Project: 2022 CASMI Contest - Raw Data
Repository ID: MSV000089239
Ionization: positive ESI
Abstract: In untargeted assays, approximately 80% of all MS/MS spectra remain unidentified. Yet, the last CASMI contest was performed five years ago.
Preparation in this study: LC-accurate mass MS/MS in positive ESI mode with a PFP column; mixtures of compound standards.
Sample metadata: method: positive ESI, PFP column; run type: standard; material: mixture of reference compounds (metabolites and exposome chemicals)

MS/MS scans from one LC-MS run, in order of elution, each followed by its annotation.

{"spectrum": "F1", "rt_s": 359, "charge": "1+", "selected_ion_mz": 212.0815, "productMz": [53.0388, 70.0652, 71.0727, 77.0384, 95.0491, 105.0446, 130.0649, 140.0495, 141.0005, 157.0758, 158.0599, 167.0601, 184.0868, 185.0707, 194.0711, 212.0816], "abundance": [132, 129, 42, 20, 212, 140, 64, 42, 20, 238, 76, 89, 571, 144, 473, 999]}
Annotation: C12H10N3O+; most likely C12H9N3O as [M+H]+. No structure assigned. Estimated probability 0.99.
Ranked candidates for C12H9N3O [M+H]+: 3-(1H-imidazol-5-ylmethylidene)-1H-indol-2-one, O=C1Nc2ccccc2C1=Cc1cnc[nH]1 0.11 | Milrinone, Cc1nc(O)c(C#N)cc1-c1ccncc1 0.09 | something else 0.80
Peak formulas, by exact mass: 53.0388 C4H5+ | 95.0491 C6H7O+ | 105.0446 C6H5N2+ | 130.0649 C9H8N+ | 140.0495 C10H6N+ | 157.0758 C10H9N2+ | 158.0599 C10H8NO+ | 167.0601 C11H7N2+ | 184.0868 C11H10N3+ | 185.0707 C11H9N2O+ | 194.0711 C12H8N3+ | 212.0816 C12H10N3O+ (precursor)

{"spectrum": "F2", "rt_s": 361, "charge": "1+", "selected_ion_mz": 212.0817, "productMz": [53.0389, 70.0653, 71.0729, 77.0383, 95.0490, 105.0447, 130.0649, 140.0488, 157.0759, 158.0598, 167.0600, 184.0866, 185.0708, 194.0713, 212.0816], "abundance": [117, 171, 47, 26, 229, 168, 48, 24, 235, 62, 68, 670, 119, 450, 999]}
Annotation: C12H10N3O+; most likely C12H9N3O as [M+H]+. No structure assigned. Estimated probability 0.99.
Ranked candidates for C12H9N3O [M+H]+: 3-(1H-imidazol-5-ylmethylidene)-1H-indol-2-one, O=C1Nc2ccccc2C1=Cc1cnc[nH]1 0.11 | Milrinone, Cc1nc(O)c(C#N)cc1-c1ccncc1 0.09 | something else 0.80
Peak formulas, by exact mass: 53.0389 C4H5+ | 95.0490 C6H7O+ | 105.0447 C6H5N2+ | 130.0649 C9H8N+ | 157.0759 C10H9N2+ | 158.0598 C10H8NO+ | 167.0600 C11H7N2+ | 184.0866 C11H10N3+ | 185.0708 C11H9N2O+ | 194.0713 C12H8N3+ | 212.0816 C12H10N3O+ (precursor)

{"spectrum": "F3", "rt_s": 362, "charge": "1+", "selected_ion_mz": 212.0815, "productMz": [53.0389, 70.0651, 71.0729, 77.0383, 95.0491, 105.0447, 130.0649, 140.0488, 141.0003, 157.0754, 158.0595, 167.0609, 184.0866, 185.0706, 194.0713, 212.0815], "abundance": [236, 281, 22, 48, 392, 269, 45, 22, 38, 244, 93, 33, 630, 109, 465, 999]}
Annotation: C12H10N3O+; most likely C12H9N3O as [M+H]+. No structure assigned. Estimated probability 0.99.
Ranked candidates for C12H9N3O [M+H]+: 3-(1H-imidazol-5-ylmethylidene)-1H-indol-2-one, O=C1Nc2ccccc2C1=Cc1cnc[nH]1 0.11 | Milrinone, Cc1nc(O)c(C#N)cc1-c1ccncc1 0.09 | something else 0.80
Peak formulas, by exact mass: 53.0389 C4H5+ | 77.0383 C6H5+ | 95.0491 C6H7O+ | 105.0447 C6H5N2+ | 130.0649 C9H8N+ | 157.0754 C10H9N2+ | 158.0595 C10H8NO+ | 167.0609 C11H7N2+ | 184.0866 C11H10N3+ | 185.0706 C11H9N2O+ | 194.0713 C12H8N3+ | 212.0815 C12H10N3O+ (precursor)

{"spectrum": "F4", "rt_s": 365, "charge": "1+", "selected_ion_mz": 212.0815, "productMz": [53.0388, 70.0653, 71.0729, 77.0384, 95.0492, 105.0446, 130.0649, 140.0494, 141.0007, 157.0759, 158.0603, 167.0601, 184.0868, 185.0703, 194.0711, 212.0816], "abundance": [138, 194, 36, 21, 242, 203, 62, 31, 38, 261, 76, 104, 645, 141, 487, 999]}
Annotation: C12H10N3O+; most likely C12H9N3O as [M+H]+. No structure assigned. Estimated probability 0.99.
Ranked candidates for C12H9N3O [M+H]+: 3-(1H-imidazol-5-ylmethylidene)-1H-indol-2-one, O=C1Nc2ccccc2C1=Cc1cnc[nH]1 0.11 | Milrinone, Cc1nc(O)c(C#N)cc1-c1ccncc1 0.09 | something else 0.80
Peak formulas, by exact mass: 53.0388 C4H5+ | 95.0492 C6H7O+ | 105.0446 C6H5N2+ | 130.0649 C9H8N+ | 140.0494 C10H6N+ | 157.0759 C10H9N2+ | 158.0603 C10H8NO+ | 167.0601 C11H7N2+ | 184.0868 C11H10N3+ | 185.0703 C11H9N2O+ | 194.0711 C12H8N3+ | 212.0816 C12H10N3O+ (precursor)

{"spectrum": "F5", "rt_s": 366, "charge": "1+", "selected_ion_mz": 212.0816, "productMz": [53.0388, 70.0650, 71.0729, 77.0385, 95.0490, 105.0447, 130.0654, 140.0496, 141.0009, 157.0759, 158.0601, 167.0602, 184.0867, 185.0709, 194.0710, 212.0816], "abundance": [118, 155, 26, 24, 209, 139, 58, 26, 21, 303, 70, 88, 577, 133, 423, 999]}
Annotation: C12H10N3O+; most likely C12H9N3O as [M+H]+. No structure assigned. Estimated probability 0.99.
Ranked candidates for C12H9N3O [M+H]+: 3-(1H-imidazol-5-ylmethylidene)-1H-indol-2-one, O=C1Nc2ccccc2C1=Cc1cnc[nH]1 0.11 | Milrinone, Cc1nc(O)c(C#N)cc1-c1ccncc1 0.09 | something else 0.80
Peak formulas, by exact mass: 53.0388 C4H5+ | 77.0385 C6H5+ | 95.0490 C6H7O+ | 105.0447 C6H5N2+ | 130.0654 C9H8N+ | 140.0496 C10H6N+ | 157.0759 C10H9N2+ | 158.0601 C10H8NO+ | 167.0602 C11H7N2+ | 184.0867 C11H10N3+ | 185.0709 C11H9N2O+ | 194.0710 C12H8N3+ | 212.0816 C12H10N3O+ (precursor)

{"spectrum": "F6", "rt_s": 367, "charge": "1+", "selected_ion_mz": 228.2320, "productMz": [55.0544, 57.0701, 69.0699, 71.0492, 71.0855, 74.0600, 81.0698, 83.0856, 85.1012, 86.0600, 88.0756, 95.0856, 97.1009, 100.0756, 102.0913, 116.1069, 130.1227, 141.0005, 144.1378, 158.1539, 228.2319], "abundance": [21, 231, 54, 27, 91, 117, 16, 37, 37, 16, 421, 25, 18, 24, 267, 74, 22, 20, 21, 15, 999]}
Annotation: Tetradecanamide, CCCCCCCCCCCCCC(N)=O or a close isomer (C14H29NO, [M+H]+). Estimated probability 0.93.
Ranked candidates for C14H29NO [M+H]+: Tetradecanamide, CCCCCCCCCCCCCC(N)=O 0.93 | something else 0.07
Peak formulas, by exact mass: 55.0544 C4H7+ | 57.0701 C4H9+ | 69.0699 C5H9+ | 71.0492 C4H7O+ | 71.0855 C5H11+ | 74.0600 C3H8NO+ | 83.0856 C6H11+ | 85.1012 C6H13+ | 88.0756 C4H10NO+ | 95.0856 C7H11+ | 97.1009 C7H13+ | 100.0756 C5H10NO+ | 102.0913 C5H12NO+ | 116.1069 C6H14NO+ | 130.1227 C7H16NO+ | 144.1378 C8H18NO+ | 228.2319 C14H30NO+ (precursor)

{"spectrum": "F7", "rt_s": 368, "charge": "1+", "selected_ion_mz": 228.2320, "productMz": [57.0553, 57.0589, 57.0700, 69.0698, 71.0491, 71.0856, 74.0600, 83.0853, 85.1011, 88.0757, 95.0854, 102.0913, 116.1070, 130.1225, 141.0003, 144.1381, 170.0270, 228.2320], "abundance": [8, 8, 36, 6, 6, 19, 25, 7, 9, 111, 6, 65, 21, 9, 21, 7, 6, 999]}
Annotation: Tetradecanamide, CCCCCCCCCCCCCC(N)=O or a close isomer (C14H29NO, [M+H]+). Likely class: Fatty Acyls. Estimated probability 0.92.
Ranked candidates for C14H29NO [M+H]+: Tetradecanamide, CCCCCCCCCCCCCC(N)=O 0.92 | something else 0.08
Peak formulas, by exact mass: 57.0700 C4H9+ | 69.0698 C5H9+ | 71.0491 C4H7O+ | 71.0856 C5H11+ | 74.0600 C3H8NO+ | 83.0853 C6H11+ | 85.1011 C6H13+ | 88.0757 C4H10NO+ | 95.0854 C7H11+ | 102.0913 C5H12NO+ | 116.1070 C6H14NO+ | 130.1225 C7H16NO+ | 144.1381 C8H18NO+ | 228.2320 C14H30NO+ (precursor)

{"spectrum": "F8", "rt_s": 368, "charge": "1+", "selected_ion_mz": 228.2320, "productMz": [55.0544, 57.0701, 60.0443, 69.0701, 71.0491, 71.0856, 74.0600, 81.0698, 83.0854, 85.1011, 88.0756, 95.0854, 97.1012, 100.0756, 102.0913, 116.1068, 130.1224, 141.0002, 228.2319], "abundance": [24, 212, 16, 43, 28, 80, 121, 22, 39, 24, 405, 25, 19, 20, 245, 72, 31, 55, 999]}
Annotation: Tetradecanamide, CCCCCCCCCCCCCC(N)=O or a close isomer (C14H29NO, [M+H]+). Likely class: Fatty Acyls. Estimated probability 0.93.
Ranked candidates for C14H29NO [M+H]+: Tetradecanamide, CCCCCCCCCCCCCC(N)=O 0.93 | something else 0.07
Peak formulas, by exact mass: 55.0544 C4H7+ | 57.0701 C4H9+ | 69.0701 C5H9+ | 71.0491 C4H7O+ | 71.0856 C5H11+ | 74.0600 C3H8NO+ | 81.0698 C6H9+ | 83.0854 C6H11+ | 85.1011 C6H13+ | 88.0756 C4H10NO+ | 95.0854 C7H11+ | 97.1012 C7H13+ | 100.0756 C5H10NO+ | 102.0913 C5H12NO+ | 116.1068 C6H14NO+ | 130.1224 C7H16NO+ | 228.2319 C14H30NO+ (precursor)

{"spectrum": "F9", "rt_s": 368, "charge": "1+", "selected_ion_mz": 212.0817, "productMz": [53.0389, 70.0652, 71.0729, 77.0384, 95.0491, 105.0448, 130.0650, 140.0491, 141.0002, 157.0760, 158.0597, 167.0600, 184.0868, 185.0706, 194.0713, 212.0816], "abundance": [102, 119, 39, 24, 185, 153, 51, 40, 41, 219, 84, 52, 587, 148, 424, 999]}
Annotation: C12H10N3O+; most likely C12H9N3O as [M+H]+. No structure assigned. Estimated probability 0.99.
Ranked candidates for C12H9N3O [M+H]+: 3-(1H-imidazol-5-ylmethylidene)-1H-indol-2-one, O=C1Nc2ccccc2C1=Cc1cnc[nH]1 0.11 | Milrinone, Cc1nc(O)c(C#N)cc1-c1ccncc1 0.09 | something else 0.80
Peak formulas, by exact mass: 53.0389 C4H5+ | 77.0384 C6H5+ | 95.0491 C6H7O+ | 105.0448 C6H5N2+ | 130.0650 C9H8N+ | 140.0491 C10H6N+ | 157.0760 C10H9N2+ | 158.0597 C10H8NO+ | 167.0600 C11H7N2+ | 184.0868 C11H10N3+ | 185.0706 C11H9N2O+ | 194.0713 C12H8N3+ | 212.0816 C12H10N3O+ (precursor)

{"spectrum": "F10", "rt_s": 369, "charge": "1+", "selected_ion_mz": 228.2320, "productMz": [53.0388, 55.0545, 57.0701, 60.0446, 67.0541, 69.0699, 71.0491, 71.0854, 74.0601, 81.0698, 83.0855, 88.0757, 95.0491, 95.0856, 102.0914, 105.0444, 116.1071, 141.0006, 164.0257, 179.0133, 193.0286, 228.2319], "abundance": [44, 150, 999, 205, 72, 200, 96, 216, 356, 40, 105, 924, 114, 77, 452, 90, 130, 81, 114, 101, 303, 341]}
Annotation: Tetradecanamide, CCCCCCCCCCCCCC(N)=O or a close isomer (C14H29NO, [M+H]+). Likely class: Fatty Acyls. Estimated probability 0.90.
Ranked candidates for C14H29NO [M+H]+: Tetradecanamide, CCCCCCCCCCCCCC(N)=O 0.90 | something else 0.10
Peak formulas, by exact mass: 53.0388 C4H5+ | 55.0545 C4H7+ | 57.0701 C4H9+ | 60.0446 C2H6NO+ | 67.0541 C5H7+ | 69.0699 C5H9+ | 71.0491 C4H7O+ | 71.0854 C5H11+ | 74.0601 C3H8NO+ | 81.0698 C6H9+ | 83.0855 C6H11+ | 88.0757 C4H10NO+ | 95.0856 C7H11+ | 102.0914 C5H12NO+ | 116.1071 C6H14NO+ | 228.2319 C14H30NO+ (precursor)

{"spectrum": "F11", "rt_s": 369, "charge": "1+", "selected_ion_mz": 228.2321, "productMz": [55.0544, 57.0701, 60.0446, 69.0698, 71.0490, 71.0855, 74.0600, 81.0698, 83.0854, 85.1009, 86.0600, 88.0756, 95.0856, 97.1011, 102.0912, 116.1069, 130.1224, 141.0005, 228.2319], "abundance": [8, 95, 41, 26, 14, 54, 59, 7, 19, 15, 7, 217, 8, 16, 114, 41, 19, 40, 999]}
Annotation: Tetradecanamide, CCCCCCCCCCCCCC(N)=O or a close isomer (C14H29NO, [M+H]+). Likely class: Fatty Acyls. Estimated probability 0.92.
Ranked candidates for C14H29NO [M+H]+: Tetradecanamide, CCCCCCCCCCCCCC(N)=O 0.92 | something else 0.08
Peak formulas, by exact mass: 57.0701 C4H9+ | 60.0446 C2H6NO+ | 69.0698 C5H9+ | 71.0490 C4H7O+ | 71.0855 C5H11+ | 74.0600 C3H8NO+ | 83.0854 C6H11+ | 85.1009 C6H13+ | 88.0756 C4H10NO+ | 97.1011 C7H13+ | 102.0912 C5H12NO+ | 116.1069 C6H14NO+ | 130.1224 C7H16NO+ | 228.2319 C14H30NO+ (precursor)

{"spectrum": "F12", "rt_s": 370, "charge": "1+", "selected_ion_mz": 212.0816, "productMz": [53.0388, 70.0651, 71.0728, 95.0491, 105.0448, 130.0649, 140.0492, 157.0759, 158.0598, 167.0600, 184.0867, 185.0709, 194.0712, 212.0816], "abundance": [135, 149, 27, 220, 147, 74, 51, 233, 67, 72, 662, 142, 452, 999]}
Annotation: C12H10N3O+; most likely C12H9N3O as [M+H]+. No structure assigned. Estimated probability 0.99.
Ranked candidates for C12H9N3O [M+H]+: 3-(1H-imidazol-5-ylmethylidene)-1H-indol-2-one, O=C1Nc2ccccc2C1=Cc1cnc[nH]1 0.11 | Milrinone, Cc1nc(O)c(C#N)cc1-c1ccncc1 0.09 | something else 0.80
Peak formulas, by exact mass: 53.0388 C4H5+ | 95.0491 C6H7O+ | 105.0448 C6H5N2+ | 130.0649 C9H8N+ | 140.0492 C10H6N+ | 157.0759 C10H9N2+ | 158.0598 C10H8NO+ | 167.0600 C11H7N2+ | 184.0867 C11H10N3+ | 185.0709 C11H9N2O+ | 194.0712 C12H8N3+ | 212.0816 C12H10N3O+ (precursor)

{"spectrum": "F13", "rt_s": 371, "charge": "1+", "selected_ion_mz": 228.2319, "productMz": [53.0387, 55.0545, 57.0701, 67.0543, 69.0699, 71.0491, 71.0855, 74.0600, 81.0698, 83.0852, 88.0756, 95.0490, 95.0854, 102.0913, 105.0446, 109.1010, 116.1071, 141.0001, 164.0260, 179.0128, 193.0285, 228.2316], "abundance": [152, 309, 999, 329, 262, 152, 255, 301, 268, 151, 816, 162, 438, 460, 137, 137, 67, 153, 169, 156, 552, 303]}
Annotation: C14H30NO+; most likely C14H29NO as [M+H]+. No structure assigned. Estimated probability 0.94.
Ranked candidates for C14H29NO [M+H]+: Tetradecanamide, CCCCCCCCCCCCCC(N)=O 0.13 | something else 0.87
Peak formulas, by exact mass: 53.0387 C4H5+ | 55.0545 C4H7+ | 57.0701 C4H9+ | 67.0543 C5H7+ | 69.0699 C5H9+ | 71.0491 C4H7O+ | 71.0855 C5H11+ | 74.0600 C3H8NO+ | 81.0698 C6H9+ | 83.0852 C6H11+ | 88.0756 C4H10NO+ | 95.0854 C7H11+ | 102.0913 C5H12NO+ | 109.1010 C8H13+ | 116.1071 C6H14NO+ | 228.2316 C14H30NO+ (precursor)

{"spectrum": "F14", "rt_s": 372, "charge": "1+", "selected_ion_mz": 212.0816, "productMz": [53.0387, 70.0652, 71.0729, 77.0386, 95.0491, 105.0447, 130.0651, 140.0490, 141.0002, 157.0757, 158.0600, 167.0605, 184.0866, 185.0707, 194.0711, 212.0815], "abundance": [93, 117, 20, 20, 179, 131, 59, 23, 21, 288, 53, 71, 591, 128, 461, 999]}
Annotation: C12H10N3O+; most likely C12H9N3O as [M+H]+. No structure assigned. Estimated probability 0.99.
Ranked candidates for C12H9N3O [M+H]+: 3-(1H-imidazol-5-ylmethylidene)-1H-indol-2-one, O=C1Nc2ccccc2C1=Cc1cnc[nH]1 0.11 | Milrinone, Cc1nc(O)c(C#N)cc1-c1ccncc1 0.09 | something else 0.80
Peak formulas, by exact mass: 53.0387 C4H5+ | 95.0491 C6H7O+ | 105.0447 C6H5N2+ | 130.0651 C9H8N+ | 157.0757 C10H9N2+ | 158.0600 C10H8NO+ | 167.0605 C11H7N2+ | 184.0866 C11H10N3+ | 185.0707 C11H9N2O+ | 194.0711 C12H8N3+ | 212.0815 C12H10N3O+ (precursor)

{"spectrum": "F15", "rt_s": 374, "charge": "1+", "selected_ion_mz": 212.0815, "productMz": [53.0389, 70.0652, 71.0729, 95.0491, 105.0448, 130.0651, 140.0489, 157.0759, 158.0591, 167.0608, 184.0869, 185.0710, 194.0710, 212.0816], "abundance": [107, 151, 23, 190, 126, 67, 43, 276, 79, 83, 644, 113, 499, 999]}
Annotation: C12H10N3O+; most likely C12H9N3O as [M+H]+. No structure assigned. Estimated probability 0.99.
Ranked candidates for C12H9N3O [M+H]+: 3-(1H-imidazol-5-ylmethylidene)-1H-indol-2-one, O=C1Nc2ccccc2C1=Cc1cnc[nH]1 0.11 | Milrinone, Cc1nc(O)c(C#N)cc1-c1ccncc1 0.09 | something else 0.80
Peak formulas, by exact mass: 53.0389 C4H5+ | 95.0491 C6H7O+ | 105.0448 C6H5N2+ | 130.0651 C9H8N+ | 140.0489 C10H6N+ | 157.0759 C10H9N2+ | 158.0591 C10H8NO+ | 167.0608 C11H7N2+ | 184.0869 C11H10N3+ | 185.0710 C11H9N2O+ | 194.0710 C12H8N3+ | 212.0816 C12H10N3O+ (precursor)

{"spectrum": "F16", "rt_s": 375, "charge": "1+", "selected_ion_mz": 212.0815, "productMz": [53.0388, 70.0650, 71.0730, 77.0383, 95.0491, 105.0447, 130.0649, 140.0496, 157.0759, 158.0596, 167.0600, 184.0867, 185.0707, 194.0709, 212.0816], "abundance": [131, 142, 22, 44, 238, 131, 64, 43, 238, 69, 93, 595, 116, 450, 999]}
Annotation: C12H10N3O+; most likely C12H9N3O as [M+H]+. No structure assigned. Estimated probability 0.99.
Ranked candidates for C12H9N3O [M+H]+: 3-(1H-imidazol-5-ylmethylidene)-1H-indol-2-one, O=C1Nc2ccccc2C1=Cc1cnc[nH]1 0.11 | Milrinone, Cc1nc(O)c(C#N)cc1-c1ccncc1 0.09 | something else 0.80
Peak formulas, by exact mass: 53.0388 C4H5+ | 77.0383 C6H5+ | 95.0491 C6H7O+ | 105.0447 C6H5N2+ | 130.0649 C9H8N+ | 140.0496 C10H6N+ | 157.0759 C10H9N2+ | 158.0596 C10H8NO+ | 167.0600 C11H7N2+ | 184.0867 C11H10N3+ | 185.0707 C11H9N2O+ | 194.0709 C12H8N3+ | 212.0816 C12H10N3O+ (precursor)

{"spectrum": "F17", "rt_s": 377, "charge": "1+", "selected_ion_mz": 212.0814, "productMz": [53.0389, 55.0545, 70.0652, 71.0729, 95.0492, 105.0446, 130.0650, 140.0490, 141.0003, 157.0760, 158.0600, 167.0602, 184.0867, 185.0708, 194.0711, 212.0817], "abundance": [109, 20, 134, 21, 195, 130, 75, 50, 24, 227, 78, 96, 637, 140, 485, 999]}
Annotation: C12H10N3O+; most likely C12H9N3O as [M+H]+. No structure assigned. Estimated probability 0.99.
Ranked candidates for C12H9N3O [M+H]+: 3-(1H-imidazol-5-ylmethylidene)-1H-indol-2-one, O=C1Nc2ccccc2C1=Cc1cnc[nH]1 0.11 | Milrinone, Cc1nc(O)c(C#N)cc1-c1ccncc1 0.09 | something else 0.80
Peak formulas, by exact mass: 53.0389 C4H5+ | 95.0492 C6H7O+ | 105.0446 C6H5N2+ | 130.0650 C9H8N+ | 140.0490 C10H6N+ | 157.0760 C10H9N2+ | 158.0600 C10H8NO+ | 167.0602 C11H7N2+ | 184.0867 C11H10N3+ | 185.0708 C11H9N2O+ | 194.0711 C12H8N3+ | 212.0817 C12H10N3O+ (precursor)

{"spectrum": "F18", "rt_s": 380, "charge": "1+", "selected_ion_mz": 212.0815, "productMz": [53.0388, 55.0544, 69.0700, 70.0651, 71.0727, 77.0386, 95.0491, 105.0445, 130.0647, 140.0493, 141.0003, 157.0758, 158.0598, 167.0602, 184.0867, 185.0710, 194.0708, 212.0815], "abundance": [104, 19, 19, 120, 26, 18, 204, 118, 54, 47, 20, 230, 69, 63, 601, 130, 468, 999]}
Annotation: C12H10N3O+; most likely C12H9N3O as [M+H]+. No structure assigned. Estimated probability 0.99.
Ranked candidates for C12H9N3O [M+H]+: 3-(1H-imidazol-5-ylmethylidene)-1H-indol-2-one, O=C1Nc2ccccc2C1=Cc1cnc[nH]1 0.11 | Milrinone, Cc1nc(O)c(C#N)cc1-c1ccncc1 0.09 | something else 0.80
Peak formulas, by exact mass: 53.0388 C4H5+ | 95.0491 C6H7O+ | 105.0445 C6H5N2+ | 130.0647 C9H8N+ | 140.0493 C10H6N+ | 157.0758 C10H9N2+ | 158.0598 C10H8NO+ | 167.0602 C11H7N2+ | 184.0867 C11H10N3+ | 185.0710 C11H9N2O+ | 194.0708 C12H8N3+ | 212.0815 C12H10N3O+ (precursor)

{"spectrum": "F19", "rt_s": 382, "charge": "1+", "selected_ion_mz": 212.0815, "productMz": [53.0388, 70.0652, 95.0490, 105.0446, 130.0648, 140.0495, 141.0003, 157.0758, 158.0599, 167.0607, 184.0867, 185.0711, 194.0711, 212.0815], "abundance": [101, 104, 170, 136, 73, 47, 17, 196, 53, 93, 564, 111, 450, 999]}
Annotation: C12H10N3O+; most likely C12H9N3O as [M+H]+. No structure assigned. Estimated probability 0.99.
Ranked candidates for C12H9N3O [M+H]+: 3-(1H-imidazol-5-ylmethylidene)-1H-indol-2-one, O=C1Nc2ccccc2C1=Cc1cnc[nH]1 0.11 | Milrinone, Cc1nc(O)c(C#N)cc1-c1ccncc1 0.09 | something else 0.80
Peak formulas, by exact mass: 53.0388 C4H5+ | 95.0490 C6H7O+ | 105.0446 C6H5N2+ | 130.0648 C9H8N+ | 140.0495 C10H6N+ | 157.0758 C10H9N2+ | 158.0599 C10H8NO+ | 167.0607 C11H7N2+ | 184.0867 C11H10N3+ | 185.0711 C11H9N2O+ | 194.0711 C12H8N3+ | 212.0815 C12H10N3O+ (precursor)

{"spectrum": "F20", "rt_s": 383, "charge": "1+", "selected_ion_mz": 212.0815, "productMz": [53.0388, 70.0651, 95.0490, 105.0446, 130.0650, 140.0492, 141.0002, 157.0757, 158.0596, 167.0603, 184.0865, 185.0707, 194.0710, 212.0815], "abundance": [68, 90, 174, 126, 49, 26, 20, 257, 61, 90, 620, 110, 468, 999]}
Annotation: C12H10N3O+; most likely C12H9N3O as [M+H]+. No structure assigned. Estimated probability 0.99.
Ranked candidates for C12H9N3O [M+H]+: 3-(1H-imidazol-5-ylmethylidene)-1H-indol-2-one, O=C1Nc2ccccc2C1=Cc1cnc[nH]1 0.11 | Milrinone, Cc1nc(O)c(C#N)cc1-c1ccncc1 0.09 | something else 0.80
Peak formulas, by exact mass: 53.0388 C4H5+ | 95.0490 C6H7O+ | 105.0446 C6H5N2+ | 130.0650 C9H8N+ | 140.0492 C10H6N+ | 157.0757 C10H9N2+ | 158.0596 C10H8NO+ | 167.0603 C11H7N2+ | 184.0865 C11H10N3+ | 185.0707 C11H9N2O+ | 194.0710 C12H8N3+ | 212.0815 C12H10N3O+ (precursor)

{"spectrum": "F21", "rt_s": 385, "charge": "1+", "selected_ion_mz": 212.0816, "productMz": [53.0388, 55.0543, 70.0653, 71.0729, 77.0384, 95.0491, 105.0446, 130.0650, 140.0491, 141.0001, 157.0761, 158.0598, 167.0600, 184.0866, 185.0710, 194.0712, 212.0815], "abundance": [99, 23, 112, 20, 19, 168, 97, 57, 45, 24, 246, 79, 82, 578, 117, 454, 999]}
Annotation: C12H10N3O+; most likely C12H9N3O as [M+H]+. No structure assigned. Estimated probability 0.99.
Ranked candidates for C12H9N3O [M+H]+: 3-(1H-imidazol-5-ylmethylidene)-1H-indol-2-one, O=C1Nc2ccccc2C1=Cc1cnc[nH]1 0.11 | Milrinone, Cc1nc(O)c(C#N)cc1-c1ccncc1 0.09 | something else 0.80
Peak formulas, by exact mass: 53.0388 C4H5+ | 95.0491 C6H7O+ | 105.0446 C6H5N2+ | 130.0650 C9H8N+ | 140.0491 C10H6N+ | 157.0761 C10H9N2+ | 158.0598 C10H8NO+ | 167.0600 C11H7N2+ | 184.0866 C11H10N3+ | 185.0710 C11H9N2O+ | 194.0712 C12H8N3+ | 212.0815 C12H10N3O+ (precursor)

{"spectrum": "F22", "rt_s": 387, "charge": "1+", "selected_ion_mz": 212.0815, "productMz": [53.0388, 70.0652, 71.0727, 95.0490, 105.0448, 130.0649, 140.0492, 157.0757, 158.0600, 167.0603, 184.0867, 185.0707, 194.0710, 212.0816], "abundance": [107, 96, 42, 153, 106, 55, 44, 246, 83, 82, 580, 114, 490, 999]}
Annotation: C12H10N3O+; most likely C12H9N3O as [M+H]+. No structure assigned. Estimated probability 0.99.
Ranked candidates for C12H9N3O [M+H]+: 3-(1H-imidazol-5-ylmethylidene)-1H-indol-2-one, O=C1Nc2ccccc2C1=Cc1cnc[nH]1 0.11 | Milrinone, Cc1nc(O)c(C#N)cc1-c1ccncc1 0.09 | something else 0.80
Peak formulas, by exact mass: 53.0388 C4H5+ | 95.0490 C6H7O+ | 105.0448 C6H5N2+ | 130.0649 C9H8N+ | 140.0492 C10H6N+ | 157.0757 C10H9N2+ | 158.0600 C10H8NO+ | 167.0603 C11H7N2+ | 184.0867 C11H10N3+ | 185.0707 C11H9N2O+ | 194.0710 C12H8N3+ | 212.0816 C12H10N3O+ (precursor)

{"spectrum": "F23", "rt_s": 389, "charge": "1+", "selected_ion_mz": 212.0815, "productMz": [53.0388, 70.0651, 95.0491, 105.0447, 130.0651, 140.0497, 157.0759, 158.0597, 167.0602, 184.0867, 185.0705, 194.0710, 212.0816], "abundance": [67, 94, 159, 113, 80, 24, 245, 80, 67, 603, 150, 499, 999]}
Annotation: C12H10N3O+; most likely C12H9N3O as [M+H]+. No structure assigned. Estimated probability 0.99.
Ranked candidates for C12H9N3O [M+H]+: 3-(1H-imidazol-5-ylmethylidene)-1H-indol-2-one, O=C1Nc2ccccc2C1=Cc1cnc[nH]1 0.11 | Milrinone, Cc1nc(O)c(C#N)cc1-c1ccncc1 0.09 | something else 0.80
Peak formulas, by exact mass: 53.0388 C4H5+ | 95.0491 C6H7O+ | 105.0447 C6H5N2+ | 130.0651 C9H8N+ | 157.0759 C10H9N2+ | 158.0597 C10H8NO+ | 167.0602 C11H7N2+ | 184.0867 C11H10N3+ | 185.0705 C11H9N2O+ | 194.0710 C12H8N3+ | 212.0816 C12H10N3O+ (precursor)

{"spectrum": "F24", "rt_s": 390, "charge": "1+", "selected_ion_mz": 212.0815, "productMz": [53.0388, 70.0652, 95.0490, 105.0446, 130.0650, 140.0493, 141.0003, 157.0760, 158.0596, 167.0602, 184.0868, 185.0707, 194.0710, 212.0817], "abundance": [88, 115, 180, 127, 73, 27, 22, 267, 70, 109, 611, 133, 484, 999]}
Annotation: C12H10N3O+; most likely C12H9N3O as [M+H]+. No structure assigned. Estimated probability 0.99.
Ranked candidates for C12H9N3O [M+H]+: 3-(1H-imidazol-5-ylmethylidene)-1H-indol-2-one, O=C1Nc2ccccc2C1=Cc1cnc[nH]1 0.11 | Milrinone, Cc1nc(O)c(C#N)cc1-c1ccncc1 0.09 | something else 0.80
Peak formulas, by exact mass: 53.0388 C4H5+ | 95.0490 C6H7O+ | 105.0446 C6H5N2+ | 130.0650 C9H8N+ | 140.0493 C10H6N+ | 157.0760 C10H9N2+ | 158.0596 C10H8NO+ | 167.0602 C11H7N2+ | 184.0868 C11H10N3+ | 185.0707 C11H9N2O+ | 194.0710 C12H8N3+ | 212.0817 C12H10N3O+ (precursor)

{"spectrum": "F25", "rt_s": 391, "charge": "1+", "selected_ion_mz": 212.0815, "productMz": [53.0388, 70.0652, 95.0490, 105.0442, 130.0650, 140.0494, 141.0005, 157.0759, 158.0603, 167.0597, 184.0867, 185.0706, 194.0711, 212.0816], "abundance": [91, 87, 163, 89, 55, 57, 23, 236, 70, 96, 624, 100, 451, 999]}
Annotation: C12H10N3O+; most likely C12H9N3O as [M+H]+. No structure assigned. Estimated probability 0.99.
Ranked candidates for C12H9N3O [M+H]+: 3-(1H-imidazol-5-ylmethylidene)-1H-indol-2-one, O=C1Nc2ccccc2C1=Cc1cnc[nH]1 0.11 | Milrinone, Cc1nc(O)c(C#N)cc1-c1ccncc1 0.09 | something else 0.80
Peak formulas, by exact mass: 53.0388 C4H5+ | 95.0490 C6H7O+ | 105.0442 C6H5N2+ | 130.0650 C9H8N+ | 140.0494 C10H6N+ | 157.0759 C10H9N2+ | 158.0603 C10H8NO+ | 167.0597 C11H7N2+ | 184.0867 C11H10N3+ | 185.0706 C11H9N2O+ | 194.0711 C12H8N3+ | 212.0816 C12H10N3O+ (precursor)
